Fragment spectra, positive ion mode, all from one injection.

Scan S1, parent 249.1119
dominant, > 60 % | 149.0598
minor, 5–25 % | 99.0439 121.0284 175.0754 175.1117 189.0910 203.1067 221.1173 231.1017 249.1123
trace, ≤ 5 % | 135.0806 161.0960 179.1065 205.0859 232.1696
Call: Ion formula C14H17O4+; adduct and structure open. (p = 1.00). Observed at 5.5 min.
Assigned peaks: m/z 99.0439 C5H7O2+; m/z 121.0284 C7H5O2+; m/z 149.0598 C9H9O2+; m/z 175.0754 C11H11O2+ loss of C3H6O2; m/z 175.1117 C12H15O+ loss of C2H2O3; m/z 189.0910 C12H13O2+ loss of C2H4O2; m/z 203.1067 C13H15O2+ loss of CH2O2; m/z 221.1173 C13H17O3+ loss of CO; m/z 231.1017 C14H15O3+ loss of H2O; m/z 249.1123 C14H17O4+ (precursor)

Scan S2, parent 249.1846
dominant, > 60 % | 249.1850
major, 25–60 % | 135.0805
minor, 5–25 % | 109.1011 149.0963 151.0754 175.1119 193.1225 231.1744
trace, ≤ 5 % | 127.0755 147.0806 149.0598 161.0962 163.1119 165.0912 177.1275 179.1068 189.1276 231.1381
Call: Ion formula C16H25O2+; adduct and structure open. (p = 1.00). Observed at 8.4 min.
Assigned peaks: m/z 109.1011 C8H13+; m/z 127.0755 C7H11O2+; m/z 135.0805 C9H11O+; m/z 147.0806 C10H11O+; m/z 149.0598 C9H9O2+; m/z 149.0963 C10H13O+; m/z 151.0754 C9H11O2+ loss of C7H14; m/z 161.0962 C11H13O+ loss of C5H12O; m/z 163.1119 C11H15O+ loss of C5H10O; m/z 165.0912 C10H13O2+ loss of C6H12; m/z 175.1119 C12H15O+ loss of C4H10O; m/z 177.1275 C12H17O+ loss of C4H8O; m/z 179.1068 C11H15O2+ loss of C5H10; m/z 189.1276 C13H17O+ loss of C3H8O; m/z 193.1225 C12H17O2+ loss of C4H8; m/z 231.1744 C16H23O+ loss of H2O; m/z 249.1850 C16H25O2+ (precursor)

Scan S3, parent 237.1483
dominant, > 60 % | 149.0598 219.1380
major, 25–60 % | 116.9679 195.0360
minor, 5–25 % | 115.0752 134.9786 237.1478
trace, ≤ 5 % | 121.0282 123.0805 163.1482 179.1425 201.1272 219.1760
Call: C14H21O3+; most likely C14H20O3 as [M+H]+. No structure assigned. (p = 0.99). Observed at 6.3 min.
Assigned peaks: m/z 115.0752 C6H11O2+; m/z 149.0598 C9H9O2+ loss of C5H12O; m/z 163.1482 C12H19+ loss of C2H2O3; m/z 219.1380 C14H19O2+ loss of H2O; m/z 237.1478 C14H21O3+ (precursor)

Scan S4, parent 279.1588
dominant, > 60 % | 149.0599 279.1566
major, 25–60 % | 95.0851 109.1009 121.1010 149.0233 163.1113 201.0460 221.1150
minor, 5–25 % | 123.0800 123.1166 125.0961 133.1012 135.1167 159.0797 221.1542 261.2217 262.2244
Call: Ion formula C16H23O4+; adduct and structure open. (p = 0.99). Observed at 5.2 min.
Assigned peaks: m/z 95.0851 C7H11+; m/z 109.1009 C8H13+; m/z 121.1010 C9H13+; m/z 123.0800 C8H11O+; m/z 123.1166 C9H15+; m/z 125.0961 C8H13O+; m/z 133.1012 C10H13+; m/z 135.1167 C10H15+; m/z 149.0233 C8H5O3+; m/z 149.0599 C9H9O2+; m/z 159.0797 C11H11O+; m/z 163.1113 C11H15O+; m/z 221.1542 C14H21O2+ loss of C2H2O2; m/z 279.1566 C16H23O4+ (precursor)

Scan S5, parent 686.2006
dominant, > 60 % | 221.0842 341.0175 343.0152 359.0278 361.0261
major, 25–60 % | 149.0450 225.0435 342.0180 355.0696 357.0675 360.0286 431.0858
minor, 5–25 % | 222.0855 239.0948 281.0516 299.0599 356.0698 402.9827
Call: Not annotated. Observed at 0.2 min.

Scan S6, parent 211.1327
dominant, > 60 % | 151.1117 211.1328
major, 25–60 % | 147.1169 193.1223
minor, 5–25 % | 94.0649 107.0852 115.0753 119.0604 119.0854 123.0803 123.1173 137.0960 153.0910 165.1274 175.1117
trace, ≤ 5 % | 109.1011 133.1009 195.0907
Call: C12H19O3+; most likely C12H18O3 as [M+H]+. No structure assigned. Class: Lactones. (p = 0.96). Observed at 4.7 min.
Assigned peaks: m/z 107.0852 C8H11+; m/z 109.1011 C8H13+; m/z 115.0753 C6H11O2+ loss of C6H8O; m/z 119.0854 C9H11+ loss of C3H8O3; m/z 123.0803 C8H11O+ loss of C4H8O2; m/z 123.1173 C9H15+ loss of C3H4O3; m/z 133.1009 C10H13+ loss of C2H6O3; m/z 137.0960 C9H13O+ loss of C3H6O2; m/z 147.1169 C11H15+ loss of CH2O2 + H2O; m/z 151.1117 C10H15O+ loss of C2H4O2; m/z 153.0910 C9H13O2+ loss of C3H6O; m/z 165.1274 C11H17O+ loss of CH2O2; m/z 175.1117 C12H15O+ loss of 2 H2O; m/z 193.1223 C12H17O2+ loss of H2O; m/z 211.1328 C12H19O3+ (precursor)
Ranked candidates for C12H18O3 [M+H]+: Jasmonic acid, CCC=CCC1C(=O)CCC1CC(=O)O, p=24%; 9-ethyl-6,12-dioxatricyclo[7.2.1.01,7]dodecan-5-one, CCC12CCC3(CCCC(=O)OC3C1)O2, p=9%; 4a,7,7-trimethyl-4,6,8,8a-tetrahydro-3H-chromene-2,5-dione, CC1(C)CC(=O)C2(C)CCC(=O)OC2C1, p=4%; 2,5'-dimethyl-5'-vinylhexahydro-2,2'-bifuran-5(2h)-one, C=CC1(C)CCC(C2(C)CCC(=O)O2)O1, p=3%; something else, p=60%

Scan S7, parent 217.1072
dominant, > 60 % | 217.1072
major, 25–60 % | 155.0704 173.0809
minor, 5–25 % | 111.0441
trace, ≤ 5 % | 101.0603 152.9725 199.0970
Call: Formula C10H16O5 ([M+H]+), rings plus double bonds: 3. No structure assigned. Observed at 0.7 min.
Assigned peaks: m/z 111.0441 C6H7O2+; m/z 155.0704 C8H11O3+ loss of C2H6O2; m/z 173.0809 C8H13O4+ loss of C2H4O; m/z 199.0970 C10H15O4+ loss of H2O; m/z 217.1072 C10H17O5+ (precursor)

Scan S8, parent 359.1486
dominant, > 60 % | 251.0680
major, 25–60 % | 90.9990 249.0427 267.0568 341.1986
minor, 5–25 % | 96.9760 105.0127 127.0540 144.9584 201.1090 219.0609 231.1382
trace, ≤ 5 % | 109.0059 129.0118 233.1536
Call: Not annotated. Observed at 4.6 min.

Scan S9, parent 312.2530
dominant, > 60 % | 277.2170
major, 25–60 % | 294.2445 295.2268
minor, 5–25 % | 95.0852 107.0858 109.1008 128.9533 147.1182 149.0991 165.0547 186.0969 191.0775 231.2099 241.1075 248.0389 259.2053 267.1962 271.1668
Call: Ion formula C18H34NO3+; adduct and structure open. (p = 1.00). Observed at 8.4 min.
Assigned peaks: m/z 95.0852 C7H11+; m/z 107.0858 C8H11+; m/z 109.1008 C8H13+; m/z 231.2099 C17H27+ loss of CH7NO3; m/z 259.2053 C18H27O+ loss of 2 H2O + NH3; m/z 267.1962 C16H27O3+ loss of C2H7N; m/z 277.2170 C18H29O2+ loss of H2O + NH3; m/z 295.2268 C18H31O3+ loss of NH3
Ranked candidates for C18H30O3 [M+NH4]+: 8-(5-hexylfuran-2-yl)octanoic acid, CCCCCCc1ccc(CCCCCCCC(=O)O)o1, p=7%; 8-(3-methyl-5-pentylfuran-2-yl)octanoic acid, CCCCCc1cc(C)c(CCCCCCCC(=O)O)o1, p=6%; something else, p=87%

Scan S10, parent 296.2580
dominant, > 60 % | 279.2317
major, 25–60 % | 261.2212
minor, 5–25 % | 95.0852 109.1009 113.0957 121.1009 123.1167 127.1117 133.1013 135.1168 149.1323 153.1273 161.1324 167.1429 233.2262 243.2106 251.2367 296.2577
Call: Ion formula C18H34NO2+; adduct and structure open. (p = 1.00). Observed at 5.7 min.
Assigned peaks: m/z 95.0852 C7H11+; m/z 109.1009 C8H13+; m/z 113.0957 C7H13O+; m/z 121.1009 C9H13+; m/z 123.1167 C9H15+; m/z 127.1117 C8H15O+; m/z 133.1013 C10H13+; m/z 135.1168 C10H15+; m/z 149.1323 C11H17+; m/z 153.1273 C10H17O+; m/z 161.1324 C12H17+; m/z 167.1429 C11H19O+; m/z 233.2262 C17H29+ loss of CH5NO2; m/z 243.2106 C18H27+ loss of 2 H2O + NH3; m/z 251.2367 C17H31O+ loss of CH3NO; m/z 261.2212 C18H29O+ loss of H2O + NH3; m/z 279.2317 C18H31O2+ loss of NH3; m/z 296.2577 C18H34NO2+ (precursor)

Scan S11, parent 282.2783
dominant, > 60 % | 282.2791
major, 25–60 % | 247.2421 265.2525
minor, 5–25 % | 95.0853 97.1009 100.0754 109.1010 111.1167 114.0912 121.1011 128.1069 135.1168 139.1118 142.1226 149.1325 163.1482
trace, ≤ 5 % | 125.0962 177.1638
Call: FA 18:1 amide, C18H35NO, [M+H]+ (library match). Observed at 0.0 min.
Assigned peaks: m/z 95.0853 C7H11+; m/z 97.1009 C7H13+; m/z 100.0754 C5H10NO+; m/z 109.1010 C8H13+; m/z 111.1167 C8H15+; m/z 114.0912 C6H12NO+; m/z 121.1011 C9H13+; m/z 125.0962 C8H13O+; m/z 128.1069 C7H14NO+; m/z 135.1168 C10H15+; m/z 139.1118 C9H15O+; m/z 142.1226 C8H16NO+; m/z 149.1325 C11H17+; m/z 247.2421 C18H31+ loss of H2O + NH3; m/z 265.2525 C18H33O+ loss of NH3; m/z 282.2791 C18H36NO+ (precursor)

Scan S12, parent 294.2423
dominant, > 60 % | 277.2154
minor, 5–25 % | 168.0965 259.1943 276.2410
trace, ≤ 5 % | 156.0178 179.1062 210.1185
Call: Ion formula C18H32NO2+; adduct and structure open. (p = 0.98). Observed at 8.3 min.
Assigned peaks: m/z 277.2154 C18H29O2+ loss of NH3

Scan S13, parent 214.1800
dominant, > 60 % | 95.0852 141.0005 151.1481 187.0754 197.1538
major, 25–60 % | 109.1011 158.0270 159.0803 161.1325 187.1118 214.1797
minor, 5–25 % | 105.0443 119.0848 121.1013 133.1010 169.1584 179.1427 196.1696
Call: Ion formula C12H24NO2+; adduct and structure open. (p = 0.95). Observed at 5.6 min.
Assigned peaks: m/z 95.0852 C7H11+; m/z 109.1011 C8H13+; m/z 119.0848 C9H11+ loss of C3H13NO2; m/z 121.1013 C9H13+ loss of C3H11NO2; m/z 133.1010 C10H13+ loss of C2H11NO2; m/z 151.1481 C11H19+ loss of CH5NO2; m/z 161.1325 C12H17+ loss of 2 H2O + NH3; m/z 169.1584 C11H21O+ loss of CH3NO; m/z 179.1427 C12H19O+ loss of H2O + NH3; m/z 196.1696 C12H22NO+ loss of H2O; m/z 197.1538 C12H21O2+ loss of NH3; m/z 214.1797 C12H24NO2+ (precursor)

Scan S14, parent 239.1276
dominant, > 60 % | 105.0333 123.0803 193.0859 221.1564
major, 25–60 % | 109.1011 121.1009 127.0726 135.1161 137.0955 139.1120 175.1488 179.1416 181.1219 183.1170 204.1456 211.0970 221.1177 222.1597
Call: Ion formula C13H19O4+; adduct and structure open. (p = 0.92). Observed at 6.0 min.
Assigned peaks: m/z 105.0333 C7H5O+; m/z 109.1011 C8H13+; m/z 121.1009 C9H13+; m/z 123.0803 C8H11O+; m/z 135.1161 C10H15+; m/z 137.0955 C9H13O+; m/z 139.1120 C9H15O+; m/z 181.1219 C11H17O2+ loss of C2H2O2; m/z 193.0859 C11H13O3+ loss of C2H6O; m/z 211.0970 C11H15O4+ loss of C2H4; m/z 221.1177 C13H17O3+ loss of H2O

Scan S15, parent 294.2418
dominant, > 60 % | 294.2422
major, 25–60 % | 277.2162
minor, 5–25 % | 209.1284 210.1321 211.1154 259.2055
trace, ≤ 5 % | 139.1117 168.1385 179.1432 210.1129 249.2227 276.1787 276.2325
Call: Ion formula C18H32NO2+; adduct and structure open. (p = 0.99). Observed at 7.3 min.
Assigned peaks: m/z 139.1117 C9H15O+; m/z 168.1385 C10H18NO+; m/z 179.1432 C12H19O+; m/z 259.2055 C18H27O+ loss of H2O + NH3; m/z 276.2325 C18H30NO+ loss of H2O; m/z 277.2162 C18H29O2+ loss of NH3; m/z 294.2422 C18H32NO2+ (precursor)

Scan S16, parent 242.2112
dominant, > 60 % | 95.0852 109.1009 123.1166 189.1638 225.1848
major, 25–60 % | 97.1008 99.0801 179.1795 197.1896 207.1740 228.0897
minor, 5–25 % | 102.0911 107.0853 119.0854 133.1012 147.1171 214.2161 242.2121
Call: Ion formula C14H28NO2+; adduct and structure open. (p = 1.00). Observed at 7.2 min.
Assigned peaks: m/z 95.0852 C7H11+; m/z 97.1008 C7H13+; m/z 99.0801 C6H11O+; m/z 102.0911 C5H12NO+; m/z 107.0853 C8H11+; m/z 109.1009 C8H13+; m/z 119.0854 C9H11+; m/z 123.1166 C9H15+; m/z 133.1012 C10H13+; m/z 147.1171 C11H15+ loss of C3H13NO2; m/z 179.1795 C13H23+ loss of CH5NO2; m/z 189.1638 C14H21+ loss of 2 H2O + NH3; m/z 197.1896 C13H25O+ loss of CH3NO; m/z 207.1740 C14H23O+ loss of H2O + NH3; m/z 214.2161 C13H28NO+ loss of CO; m/z 225.1848 C14H25O2+ loss of NH3; m/z 242.2121 C14H28NO2+ (precursor)

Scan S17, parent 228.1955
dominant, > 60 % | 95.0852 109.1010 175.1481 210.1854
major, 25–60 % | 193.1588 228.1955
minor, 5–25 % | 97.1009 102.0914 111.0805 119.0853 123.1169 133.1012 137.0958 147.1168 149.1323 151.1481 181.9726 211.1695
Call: Ion formula C13H26NO2+; adduct and structure open. Class: Fatty Acyls. (p = 1.00). Observed at 6.9 min.
Assigned peaks: m/z 95.0852 C7H11+; m/z 97.1009 C7H13+; m/z 102.0914 C5H12NO+; m/z 109.1010 C8H13+; m/z 111.0805 C7H11O+; m/z 119.0853 C9H11+; m/z 123.1169 C9H15+; m/z 133.1012 C10H13+ loss of C3H13NO2; m/z 147.1168 C11H15+ loss of C2H11NO2; m/z 149.1323 C11H17+ loss of C2H9NO2; m/z 151.1481 C11H19+ loss of C2H7NO2; m/z 175.1481 C13H19+ loss of 2 H2O + NH3; m/z 193.1588 C13H21O+ loss of H2O + NH3; m/z 210.1854 C13H24NO+ loss of H2O; m/z 211.1695 C13H23O2+ loss of NH3; m/z 228.1955 C13H26NO2+ (precursor)

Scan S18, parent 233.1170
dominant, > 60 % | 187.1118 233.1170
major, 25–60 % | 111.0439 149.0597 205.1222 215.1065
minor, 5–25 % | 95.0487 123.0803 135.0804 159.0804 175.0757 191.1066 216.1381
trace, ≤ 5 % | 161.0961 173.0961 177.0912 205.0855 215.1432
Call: C14H17O3+; most likely C14H16O3 as [M+H]+. No structure assigned. (p = 0.70). Observed at 5.4 min.
Assigned peaks: m/z 95.0487 C6H7O+; m/z 111.0439 C6H7O2+; m/z 123.0803 C8H11O+; m/z 135.0804 C9H11O+ loss of C5H6O2; m/z 149.0597 C9H9O2+ loss of C5H8O; m/z 159.0804 C11H11O+ loss of C3H6O2; m/z 175.0757 C11H11O2+ loss of C3H6O; m/z 177.0912 C11H13O2+ loss of C3H4O; m/z 187.1118 C13H15O+ loss of CH2O2; m/z 191.1066 C12H15O2+ loss of C2H2O; m/z 205.0855 C12H13O3+ loss of C2H4; m/z 205.1222 C13H17O2+ loss of CO; m/z 215.1065 C14H15O2+ loss of H2O; m/z 233.1170 C14H17O3+ (precursor)

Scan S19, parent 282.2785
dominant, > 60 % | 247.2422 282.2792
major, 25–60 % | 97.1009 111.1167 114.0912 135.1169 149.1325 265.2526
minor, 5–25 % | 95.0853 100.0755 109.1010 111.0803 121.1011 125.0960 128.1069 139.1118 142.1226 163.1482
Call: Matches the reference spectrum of FA 18:1 amide: C18H35NO, ion [M+H]+. The chain is known only by its carbons and double bonds. Class: fatty acid amide. Observed at 7.8 min.
Assigned peaks: m/z 95.0853 C7H11+; m/z 97.1009 C7H13+; m/z 100.0755 C5H10NO+; m/z 109.1010 C8H13+; m/z 111.0803 C7H11O+; m/z 111.1167 C8H15+; m/z 114.0912 C6H12NO+; m/z 121.1011 C9H13+; m/z 125.0960 C8H13O+; m/z 128.1069 C7H14NO+; m/z 135.1169 C10H15+; m/z 139.1118 C9H15O+; m/z 142.1226 C8H16NO+; m/z 149.1325 C11H17+; m/z 247.2422 C18H31+ loss of H2O + NH3; m/z 265.2526 C18H33O+ loss of NH3; m/z 282.2792 C18H36NO+ (precursor)

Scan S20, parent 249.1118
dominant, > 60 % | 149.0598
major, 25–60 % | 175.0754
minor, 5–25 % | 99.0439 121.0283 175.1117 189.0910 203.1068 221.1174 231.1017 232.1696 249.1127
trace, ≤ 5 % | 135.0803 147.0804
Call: Ion formula C14H17O4+; adduct and structure open. (p = 1.00). Observed at 6.4 min.
Assigned peaks: m/z 99.0439 C5H7O2+; m/z 121.0283 C7H5O2+; m/z 135.0803 C9H11O+; m/z 149.0598 C9H9O2+; m/z 175.0754 C11H11O2+ loss of C3H6O2; m/z 175.1117 C12H15O+ loss of C2H2O3; m/z 189.0910 C12H13O2+ loss of C2H4O2; m/z 203.1068 C13H15O2+ loss of CH2O2; m/z 221.1174 C13H17O3+ loss of CO; m/z 231.1017 C14H15O3+ loss of H2O; m/z 249.1127 C14H17O4+ (precursor)

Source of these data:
Source: Homo sapiens
Acquired on: LTQ Orbitrap Velos
Run details: time: 12 hours; method: lipidomics, positive mode; treatment: MERS-CoV delta16 mutant infection; material: Calu-3 2B4 cells
Project: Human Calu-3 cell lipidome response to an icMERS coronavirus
